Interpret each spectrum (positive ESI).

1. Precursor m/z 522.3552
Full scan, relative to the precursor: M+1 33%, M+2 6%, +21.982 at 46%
184.0732 999 C5H15NO4P+
104.1068 676 C5H14NO+
86.0962 138 C5H12N+
522.3542 94 C26H53NO7P+ (precursor)
504.3445 71 C26H51NO6P+ loss of H2O
60.0810 46 C3H10N+
85.0283 45 C4H5O2+
124.9997 44 C2H6O4P+
159.0646 44 C7H11O4+
339.2890 24
Result: [M+H]+ of LPC 18:1, C26H52NO7P (rule-based lipid annotation). Retention 7.4 min.

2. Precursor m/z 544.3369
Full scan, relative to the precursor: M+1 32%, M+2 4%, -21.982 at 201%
104.1068 999 C5H14NO+
485.2626 940 C23H43NaO7P+ loss of C3H9N
146.9816 317 C2H5NaO4P+
86.0963 210 C5H12N+
339.2880 88 C21H39O3+
355.2824 55
544.3372 42 C26H52NNaO7P+ (precursor)
526.7707 36
532.0715 36
349.0003 34
Result: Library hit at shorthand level: LPC 18:1 | C26H52NO7P | [M+Na]+. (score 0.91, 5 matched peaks). Retention 7.5 min.

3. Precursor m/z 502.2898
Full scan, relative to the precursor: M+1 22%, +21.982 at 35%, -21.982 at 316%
459.2471 999 C21H41NaO7P+ loss of C2H5N
339.2886 320 C21H39O3+
441.2381 188 C21H39NaO6P+ loss of C2H7NO
120.9661 123
195.0019 116 C3H9NaO6P+
459.1870 79
443.2580 63
328.0489 53
434.0223 51
309.7232 49
Result: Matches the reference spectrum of LPE 18:1: C23H46NO7P, ion [M+Na]+. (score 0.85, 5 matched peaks). Retention 7.5 min.

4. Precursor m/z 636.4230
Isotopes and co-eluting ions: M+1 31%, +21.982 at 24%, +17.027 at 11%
184.0732 999 C5H15NO4P+
86.0962 66 C5H12N+
91.9970 42 CH2NO4+
475.7059 29
428.9401 29
485.5574 26
429.4366 26
357.1446 26
264.8854 25
Result: The ion is C32H63NO9P+. (p = 0.98). Retention 7.5 min.

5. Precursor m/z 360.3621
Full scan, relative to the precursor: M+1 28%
360.3614 999 C25H46N+ (precursor)
91.0542 375 C7H7+
268.2997 301 C18H38N+ loss of C7H8
58.0653 106 C3H8N+
236.0814 25
80.9475 18
Result: The ion is C25H46N+. (p = 1.00). Retention 7.5 min.

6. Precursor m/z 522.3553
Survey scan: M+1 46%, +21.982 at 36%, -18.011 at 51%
184.0731 999 C5H15NO4P+
104.1068 575 C5H14NO+
86.0962 124 C5H12N+
522.3526 78 C26H53NO7P+ (precursor)
91.9920 53
504.3466 47
440.1432 41
201.8354 40
124.9999 39
256.9373 32
Result: [M+H]+ of LPC 18:1, C26H52NO7P (rule-based lipid annotation). Retention 7.6 min.

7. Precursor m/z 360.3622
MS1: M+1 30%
360.3613 999 C25H46N+ (precursor)
91.0542 377 C7H7+
268.2987 295 C18H38N+ loss of C7H8
58.0652 149 C3H8N+
85.0279 50
207.9846 38
53.9134 26
Result: The ion is C25H46N+. (p = 1.00). Retention 7.6 min.

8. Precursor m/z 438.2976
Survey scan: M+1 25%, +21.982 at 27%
266.2837 999 C18H36N+
284.2942 341 C18H38NO+
438.2997 166 C21H45NO6P+ (precursor)
420.2874 158 C21H43NO5P+ loss of H2O
84.0806 69 C5H10N+
155.0101 50 C3H8O5P+
89.0593 41
364.2613 40 C18H39NO4P+ loss of C3H6O2
297.9810 33
179.2298 32
Result: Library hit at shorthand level: LPE O-16:1 | C21H44NO6P | [M+H]+. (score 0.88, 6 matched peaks). Retention 7.6 min.

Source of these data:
Species: Homo sapiens
Acquired on: Thermo Q Exactive Orbitrap
Material: lung cancer cells
Method: reversed phase C18, positive mode
Treatment: 13C3 serine tracer
Genotype: wild type
Strain: A549
Time: 24 hours
Data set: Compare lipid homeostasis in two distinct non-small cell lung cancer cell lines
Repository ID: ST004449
